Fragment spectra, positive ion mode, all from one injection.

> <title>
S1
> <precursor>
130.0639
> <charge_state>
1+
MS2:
40.0302 : 6.8
42.0317 : 8.3
50.0139 : 6.8
51.0227 : 100.0 = C4H3+ (loss of C5H5N)
53.0382 : 10.7 = C4H5+ (loss of C5H3N)
63.0212 : 4.9
77.0375 : 11.4 = C6H5+ (loss of C3H3N)
103.0531 : 4.7 = C8H7+ (loss of HCN)
130.0643 : 57.5 = precursor
$$$$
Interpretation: The ion is C9H8N+. RT 4.3 min. Collision energy 20.

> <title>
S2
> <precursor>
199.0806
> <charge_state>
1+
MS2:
42.0337 : 11.9 = C2H4N+
43.0289 : 34.8
54.0210 : 12.6
55.0169 : 5.9 = C3H3O+
57.0441 : 19.0 = C2H5N2+
69.0459 : 9.7
69.0521 : 9.5
96.0429 : 5.3 = C5H6NO+
136.1108 : 11.7
139.0361 : 7.3
156.0631 : 100.0 = C5H8N4O2+•
171.0867 : 35.4 = C6H11N4O2+ (loss of CO)
182.0634 : 8.6
$$$$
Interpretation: C7H11N4O3+; most likely C7H10N4O3 as [M+H]+. No structure assigned. RT 4.2 min. Collision energy 20.
Structure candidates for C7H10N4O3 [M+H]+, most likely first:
N-(2-amino-4,6-dimethoxypyrimidin-5-yl)formamide, COc1nc(N)nc(OC)c1NC=O: 0.10
6-Amino-5-(N-methylformylamino)-1-methyluracil, CN(C=O)c1c(N)n(C)c(=O)[nH]c1=O: 0.03
other: 0.87

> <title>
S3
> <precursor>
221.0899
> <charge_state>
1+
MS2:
43.0272 : 4.7
51.0224 : 6.0 = C4H3+
53.0384 : 14.6 = C4H5+
54.0414 : 12.2
55.0180 : 5.8 = C3H3O+
56.9420 : 9.2
57.0333 : 23.5 = C3H5O+
62.0133 : 6.2
65.0364 : 5.4
77.0367 : 4.9
82.0273 : 5.2 = C4H4NO+
103.0539 : 15.7 = C8H7+
104.0480 : 32.0 = C7H6N+
104.0589 : 5.6
115.0529 : 4.9 = C9H7+
128.0459 : 13.3
130.0637 : 100.0 = C9H8N+ (loss of C2H5NO3)
131.0682 : 13.5
132.0435 : 61.7 = C8H6NO+ (loss of C3H7NO2)
133.0517 : 9.5
145.0472 : 7.9
147.0907 : 10.5 = C9H11N2+ (loss of C2H2O3)
157.0744 : 30.5 = C10H9N2+ (loss of CH2O2 + H2O)
158.0582 : 79.0 = C10H8NO+ (loss of CH5NO2)
158.0747 : 10.9
160.0369 : 6.9
175.0834 : 37.3
221.0872 : 9.0
$$$$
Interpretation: C11H13N2O3+; most likely C11H12N2O3 as [M+H]+. No structure assigned. Class: Indoles and derivatives. RT 4.3 min. Collision energy 20.
Structure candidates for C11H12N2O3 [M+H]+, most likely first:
Oxindolylalanine, NC(CC1C(=O)Nc2ccccc21)C(=O)O: 0.39
2-amino-3-(3-hydroxyindol-3-yl)propanoic acid, NC(CC1(O)C=Nc2ccccc21)C(=O)O: 0.05
2-(3-amino-2-oxo-3,4-dihydro-1H-quinolin-4-yl)acetic acid, NC1C(=O)Nc2ccccc2C1CC(=O)O: 0.04
NC1CC2(O)C(O)c3ccccc3N2C1=O (in silico): 0.03
other: 0.49

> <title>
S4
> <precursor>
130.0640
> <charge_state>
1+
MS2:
50.0144 : 42.9 = C4H2+•
51.0235 : 16.0 = C4H3+ (loss of C5H5N)
53.0384 : 100.0 = C4H5+ (loss of C5H3N)
56.0490 : 14.1
84.0448 : 13.3
130.0653 : 41.6 = precursor
$$$$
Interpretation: The ion is C9H8N+. RT 4.1 min. Collision energy 20.

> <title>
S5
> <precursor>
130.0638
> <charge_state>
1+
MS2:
50.0151 : 46.1 = C4H2+•
51.0227 : 100.0 = C4H3+ (loss of C5H5N)
51.0294 : 16.3
53.0379 : 64.3 = C4H5+ (loss of C5H3N)
63.0257 : 11.8
77.0361 : 33.0
101.0365 : 22.2
103.0535 : 25.3 = C8H7+ (loss of HCN)
130.0635 : 55.7 = precursor
$$$$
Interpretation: The ion is C9H8N+. RT 4.4 min. Collision energy 20.

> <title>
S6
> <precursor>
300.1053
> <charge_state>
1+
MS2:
57.0348 : 4.4
60.0805 : 70.1 = C3H10N+
61.0774 : 3.8
85.0278 : 100.0 = C4H5O2+
139.0010 : 23.2
144.1001 : 22.0 = C7H14NO2+
223.0186 : 5.3
241.0326 : 13.2 = C10H9O7+ (loss of C3H9N)
242.0392 : 3.7
300.1053 : 89.8 = precursor
$$$$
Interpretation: C13H18NO7+; most likely C13H17NO7 as [M+H]+. No structure assigned. RT 4.4 min. Collision energy 20.

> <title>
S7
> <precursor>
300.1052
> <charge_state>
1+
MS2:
57.0340 : 14.1 = C3H5O+
58.0648 : 7.5 = C3H8N+
59.0725 : 3.5
60.0805 : 80.6 = C3H10N+
73.0355 : 3.9
85.0276 : 100.0 = C4H5O2+
85.0511 : 4.8
114.1265 : 3.6
139.0014 : 34.4
144.1000 : 7.0 = C7H14NO2+
158.0128 : 4.3
160.0764 : 4.0
169.9868 : 3.8
201.0949 : 5.0
223.0190 : 5.7
241.0313 : 8.9
242.0324 : 3.2
280.0815 : 3.7
300.1047 : 74.1 = precursor
$$$$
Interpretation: C13H18NO7+; most likely C13H17NO7 as [M+H]+. No structure assigned. Class: Furans. RT 4.4 min. Collision energy 20.
Structure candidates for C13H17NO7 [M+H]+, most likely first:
C[N+](C)(C)CC(CC(=O)[O-])OC(=O)c1ccc(C(=O)O)o1 (in silico): 0.20
other: 0.80

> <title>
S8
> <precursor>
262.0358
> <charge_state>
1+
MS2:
43.0178 : 3.2
91.0536 : 12.0 = C7H7+
107.0487 : 4.1 = C7H7O+
109.0630 : 3.5
119.0482 : 21.9 = C8H7O+
123.0430 : 7.4 = C7H7O2+
136.0748 : 100.0 = C8H10NO+
137.0781 : 6.8
147.0436 : 3.5
165.0540 : 8.0 = C9H9O3+ (loss of H3NO3S)
203.0001 : 4.0 = C7H7O5S+ (loss of C2H5NO)
216.0308 : 67.1 = C8H10NO4S+ (loss of CH2O2)
217.0333 : 6.0
$$$$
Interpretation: The ion is C9H12NO6S+. Class: Carboxylic acids and derivatives. RT 4.2 min. Collision energy 20.

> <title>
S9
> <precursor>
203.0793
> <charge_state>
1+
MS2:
40.9704 : 16.6
44.0490 : 37.3 = C2H6N+
51.0226 : 15.5 = C4H3+
53.0380 : 29.2 = C4H5+
61.0387 : 12.0
70.0644 : 12.6
81.0298 : 8.0
103.0544 : 9.7 = C8H7+
130.0650 : 55.3 = C9H8N+ (loss of C2H3NO2)
131.0675 : 18.1
143.0593 : 10.0 = C9H7N2+ (loss of C2H4O2)
156.0672 : 11.2 = C10H8N2+•
157.0751 : 100.0 = C10H9N2+ (loss of CH2O2)
158.0737 : 11.2
203.0796 : 52.4 = precursor
$$$$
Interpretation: The ion is C11H11N2O2+. RT 4.2 min. Collision energy 20.

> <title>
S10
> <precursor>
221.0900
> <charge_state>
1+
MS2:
43.0168 : 14.9 = C2H3O+
44.0493 : 7.3 = C2H6N+
51.0232 : 7.3 = C4H3+
51.0289 : 11.5
53.0378 : 37.1 = C4H5+
55.9326 : 13.8
56.9398 : 9.4
65.0397 : 21.7
69.0335 : 8.9 = C4H5O+
79.0527 : 15.9 = C6H7+
83.0597 : 12.5 = C4H7N2+
94.0645 : 16.5 = C6H8N+
103.0544 : 11.5 = C8H7+
104.0481 : 18.5 = C7H6N+
104.0857 : 5.0
114.0303 : 9.4
130.0478 : 15.7
130.0637 : 76.0 = C9H8N+ (loss of C2H5NO3)
131.0660 : 6.3
132.0441 : 44.7 = C8H6NO+ (loss of C3H7NO2)
133.0443 : 15.1
156.0747 : 9.4
157.0762 : 32.4
158.0591 : 100.0 = C10H8NO+ (loss of CH5NO2)
159.0618 : 20.9
172.0410 : 11.2
175.0860 : 14.4 = C10H11N2O+ (loss of CH2O2)
203.0812 : 19.1
$$$$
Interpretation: The ion is C11H13N2O3+. RT 4.1 min. Collision energy 20.
Structure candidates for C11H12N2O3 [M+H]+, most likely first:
2-hydroxy-tryptophan, NC(Cc1c(O)[nH]c2ccccc12)C(=O)O: 0.20
Oxindolylalanine, NC(CC1C(=O)Nc2ccccc21)C(=O)O: 0.18
other: 0.62

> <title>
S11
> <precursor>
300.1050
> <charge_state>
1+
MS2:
44.0494 : 4.2 = C2H6N+
44.0601 : 3.4
44.9967 : 3.2
57.0330 : 33.0 = C3H5O+
58.0638 : 5.8 = C3H8N+
59.0712 : 5.2
60.0806 : 83.4 = C3H10N+
77.0363 : 4.5
85.0277 : 100.0 = C4H5O2+
86.0304 : 3.3
91.0542 : 4.6 = C7H7+
95.0128 : 6.7 = C5H3O2+
126.0552 : 3.9
139.0014 : 17.2
140.0057 : 3.1
144.1008 : 6.6 = C7H14NO2+
155.1434 : 3.7
157.0103 : 4.9
169.0978 : 6.4
211.0902 : 3.1
241.0329 : 8.3 = C10H9O7+ (loss of C3H9N)
283.1729 : 3.1
290.9827 : 4.0
300.1049 : 50.4 = precursor
$$$$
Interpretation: C13H18NO7+; most likely C13H17NO7 as [M+H]+. No structure assigned. Class: Furans. RT 4.3 min. Collision energy 20.
Structure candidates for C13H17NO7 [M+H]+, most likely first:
C[N+](C)(C)CC(CC(=O)[O-])OC(=O)c1ccc(C(=O)O)o1 (in silico): 0.20
other: 0.80

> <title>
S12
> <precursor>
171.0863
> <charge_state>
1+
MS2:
42.0338 : 82.4 = C2H4N+
43.0178 : 18.9 = C2H3O+
43.0282 : 100.0
44.0361 : 10.1
53.0139 : 13.0 = C2HN2+
54.9691 : 3.8
55.0287 : 25.2 = C2H3N2+
57.0442 : 74.8 = C2H5N2+
58.0513 : 34.0
70.0664 : 21.0
70.9953 : 7.1
77.9216 : 17.7
82.9992 : 16.8 = C3HNO2+•
84.0578 : 16.8
85.0647 : 35.3
155.1103 : 3.8
156.0636 : 97.5 = C5H8N4O2+•
157.0681 : 23.5
171.0852 : 10.9 = precursor
$$$$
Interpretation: The ion is C6H11N4O2+. Class: Diazines. RT 4.3 min. Collision energy 20.

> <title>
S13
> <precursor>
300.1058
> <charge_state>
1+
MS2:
42.0350 : 5.7
44.0502 : 5.1
45.0325 : 7.4 = C2H5O+
45.0576 : 8.7
55.0171 : 8.0 = C3H3O+
57.0330 : 7.3 = C3H5O+
60.0810 : 55.0 = C3H10N+
70.0651 : 10.6 = C4H8N+
73.0284 : 10.4 = C3H5O2+
74.0230 : 10.3 = C2H4NO2+
84.0807 : 9.4 = C5H10N+
85.0274 : 100.0 = C4H5O2+
95.0625 : 9.0
138.9999 : 8.5
139.0109 : 5.7
142.0490 : 6.0 = C6H8NO3+
144.1001 : 7.8 = C7H14NO2+
145.1037 : 5.3
149.0691 : 8.0
169.0435 : 7.1
197.9641 : 4.1
223.0238 : 8.0
283.1256 : 5.7
300.1073 : 20.9 = precursor
$$$$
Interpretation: C13H18NO7+; most likely C13H17NO7 as [M+H]+. No structure assigned. RT 4.2 min. Collision energy 20.

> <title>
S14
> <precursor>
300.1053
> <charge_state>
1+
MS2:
44.0491 : 8.0 = C2H6N+
45.0575 : 3.6
55.0543 : 3.6 = C4H7+
60.0802 : 54.6 = C3H10N+
85.0275 : 72.2 = C4H5O2+
86.0325 : 3.0
95.0584 : 4.0
122.0591 : 3.3 = C7H8NO+
124.0483 : 3.4
138.0320 : 3.3
139.0009 : 22.0
140.0035 : 3.3
144.1019 : 26.7
152.0677 : 3.2
164.0080 : 3.3
173.0062 : 3.0 = C6H5O6+
214.1198 : 2.9
223.0213 : 7.1 = C10H7O6+ (loss of C3H11NO)
241.0332 : 16.4 = C10H9O7+ (loss of C3H9N)
242.0368 : 3.0
266.1629 : 2.7
271.1401 : 4.0
283.1273 : 3.0
284.2549 : 3.6
300.1046 : 100.0 = precursor
$$$$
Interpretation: C13H18NO7+; most likely C13H17NO7 as [M+H]+. No structure assigned. RT 4.4 min. Collision energy 20.

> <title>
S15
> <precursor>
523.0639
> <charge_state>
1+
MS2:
119.0491 : 10.1 = C8H7O+
123.0437 : 3.8
123.0842 : 5.8
136.0744 : 72.9 = C8H10NO+
137.0775 : 8.2
147.0418 : 6.3
147.1128 : 4.4
164.0738 : 5.4
165.0539 : 15.3 = C9H9O3+
166.0570 : 12.8
182.0795 : 100.0 = C9H12NO3+
183.0828 : 4.1
204.0817 : 3.9
216.0305 : 27.8 = C8H10NO4S+
217.0335 : 9.2
245.0120 : 5.4
262.0351 : 55.6
263.0404 : 4.4
271.1476 : 6.4
325.1609 : 5.2
355.9957 : 4.2
462.9568 : 4.8
489.1984 : 3.1
$$$$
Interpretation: The ion is C18H23N2O12S2+. Class: Carboxylic acids and derivatives. RT 4.2 min. Collision energy 20.

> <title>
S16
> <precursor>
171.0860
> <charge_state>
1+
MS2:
41.0377 : 17.9 = C3H5+
43.0289 : 100.0
43.0545 : 20.3 = C3H7+
55.0516 : 20.3
56.0395 : 14.2
56.0482 : 7.7 = C3H6N+
59.0679 : 20.3
63.8827 : 3.7
111.0397 : 16.3
139.0402 : 20.7
155.0554 : 24.0 = C5H7N4O2+ (loss of CH4)
156.0623 : 87.8 = C5H8N4O2+•
157.0658 : 18.7
157.1655 : 5.3
$$$$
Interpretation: The ion is C6H11N4O2+. Class: Diazines. RT 4.1 min. Collision energy 20.

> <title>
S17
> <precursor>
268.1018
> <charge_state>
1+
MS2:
42.0347 : 3.4
43.0176 : 3.3
43.0279 : 3.6
45.0343 : 8.1
55.0180 : 4.2 = C3H3O+
67.0297 : 3.5
70.0647 : 4.1
84.0798 : 3.3
96.0434 : 5.7
115.0365 : 4.2
119.0353 : 13.9 = C5H3N4+
136.0604 : 100.0 = C5H6N5+
137.0630 : 4.0
156.0824 : 3.4
162.0847 : 4.1
193.0915 : 3.7
252.1436 : 3.6
$$$$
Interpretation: Formula C10H13N5O4, ion [M+H]+. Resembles Adenosine (Nc1ncnc2c1ncn2C1OC(CO)C(O)C1O) but not peak for peak; possibly an isomer. Compound class: Nucleosides, nucleotides, and analogues > Purine nucleosides. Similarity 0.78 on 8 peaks. RT 4.5 min. Collision energy 20.

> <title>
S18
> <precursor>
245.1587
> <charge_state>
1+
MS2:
42.0348 : 7.0
43.0172 : 37.9 = C2H3O+
44.0493 : 34.6 = C2H6N+
44.0576 : 8.7
53.0380 : 6.9 = C4H5+
55.0171 : 9.2 = C3H3O+
55.0534 : 6.8 = C4H7+
56.0502 : 34.9
57.0448 : 14.2 = C2H5N2+
57.0691 : 7.5 = C4H9+
60.0453 : 6.9
70.0646 : 100.0 = C4H8N+
71.0498 : 14.2
71.0598 : 80.8 = C3H7N2+
72.0434 : 11.6 = C3H6NO+
72.0701 : 7.1
72.0800 : 26.2 = C4H10N+
114.0900 : 13.0 = C6H12NO+
115.0855 : 29.4 = C5H11N2O+
116.0693 : 12.1 = C5H10NO2+
157.0964 : 23.3 = C7H13N2O2+ (loss of C3H8N2O)
158.0798 : 74.9 = C7H12NO3+ (loss of C3H9N3)
175.1054 : 8.5
198.0733 : 6.2
203.1503 : 13.3
214.1161 : 19.9 = C9H16N3O3+ (loss of CH5N)
215.1189 : 6.7
245.1602 : 59.9 = precursor
$$$$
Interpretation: C10H21N4O3+; most likely C10H20N4O3 as [M+H]+. No structure assigned. Class: Carboxylic acids and derivatives. RT 4.1 min. Collision energy 20.
Structure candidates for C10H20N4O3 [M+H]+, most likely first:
CN=C(NC)NCCCC(NC(C)=O)C(=O)O (in silico): 0.21
other: 0.79

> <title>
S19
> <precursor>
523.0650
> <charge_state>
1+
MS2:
75.9026 : 4.9
85.0249 : 6.0
91.0542 : 7.8 = C7H7+
119.0488 : 15.9 = C8H7O+
123.0421 : 12.7
136.0754 : 62.7 = C8H10NO+
147.0421 : 8.5 = C9H7O2+
165.0529 : 28.4 = C9H9O3+
182.0795 : 100.0 = C9H12NO3+
182.9355 : 3.8
183.0841 : 21.5
198.2078 : 4.9
202.9983 : 7.4
216.0303 : 50.4
217.0265 : 9.9
234.1098 : 6.6 = C13H16NO3+
262.0365 : 57.7 = C9H12NO6S+
264.0308 : 4.7 = C12H10NO4S+
431.7193 : 10.3
443.1066 : 3.5
444.1063 : 3.4
$$$$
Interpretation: The ion is C18H23N2O12S2+. Class: Carboxylic acids and derivatives. RT 4.2 min. Collision energy 20.

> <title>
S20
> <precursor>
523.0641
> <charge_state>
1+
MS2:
43.0204 : 7.0
70.0617 : 8.4
91.0524 : 10.4
114.0523 : 8.4
119.0473 : 7.0 = C8H7O+
123.0436 : 9.8 = C7H7O2+
136.0751 : 69.3 = C8H10NO+
137.0604 : 8.7
137.0767 : 14.3
141.0511 : 9.8
165.0534 : 20.0 = C9H9O3+
166.0579 : 11.1
182.0797 : 78.2 = C9H12NO3+
183.0825 : 9.9
193.9891 : 6.6
199.0079 : 8.1
203.0812 : 7.0
204.0885 : 8.8
216.0309 : 100.0 = C8H10NO4S+
217.0348 : 13.1
245.0079 : 6.4 = C13H9OS2+
262.0357 : 71.5 = C9H12NO6S+
262.0536 : 13.3 = C9H12NO8+
342.1186 : 6.6
393.2048 : 6.2
458.2213 : 9.1
461.8248 : 10.8
502.5575 : 8.8
$$$$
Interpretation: The ion is C18H23N2O12S2+. Class: Carboxylic acids and derivatives. RT 4.3 min. Collision energy 20.

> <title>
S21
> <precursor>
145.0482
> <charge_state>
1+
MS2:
43.0184 : 100.0 = C2H3O+
43.0567 : 68.6
53.0013 : 49.5 = C3HO+ (loss of C3H8O3)
57.0323 : 50.5 = C3H5O+ (loss of C3H4O3)
57.9640 : 8.6
81.0334 : 37.1 = C5H5O+ (loss of CH2O2 + H2O)
85.0265 : 47.6
109.1413 : 8.6
142.9895 : 8.6
$$$$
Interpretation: The ion is C6H9O4+. RT 4.5 min. Collision energy 20.

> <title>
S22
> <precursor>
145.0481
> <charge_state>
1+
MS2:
42.0328 : 49.1
43.0175 : 100.0 = C2H3O+
57.0329 : 62.3 = C3H5O+ (loss of C3H4O3)
85.0115 : 51.8
85.0281 : 46.5 = C4H5O2+ (loss of C2H4O2)
136.1659 : 7.9
$$$$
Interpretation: The ion is C6H9O4+. RT 4.5 min. Collision energy 20.

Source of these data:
Organism: Homo sapiens
MS platform: Bruker TIMS tof MS
Preparation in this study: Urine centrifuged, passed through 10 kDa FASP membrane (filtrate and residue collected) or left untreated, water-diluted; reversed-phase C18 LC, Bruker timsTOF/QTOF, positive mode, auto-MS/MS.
Material: urine
Extract: FASP residue (concentrate)
This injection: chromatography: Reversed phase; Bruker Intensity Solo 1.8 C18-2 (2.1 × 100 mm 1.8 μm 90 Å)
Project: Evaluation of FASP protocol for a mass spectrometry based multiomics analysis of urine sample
